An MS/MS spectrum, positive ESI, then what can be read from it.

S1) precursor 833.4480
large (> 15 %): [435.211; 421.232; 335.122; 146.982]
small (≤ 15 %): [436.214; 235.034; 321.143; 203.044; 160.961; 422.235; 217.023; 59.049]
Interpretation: No annotation. Retention time: 6.7 min.

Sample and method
Source given for the study: built environment
MS platform: Q Exactive
Method: C18 positive ESI Q Exactive Plus
Extract: 50% ethanol
Setting: research building
Material: linoleum surface swab
Surface location: floor_Office
Dataset: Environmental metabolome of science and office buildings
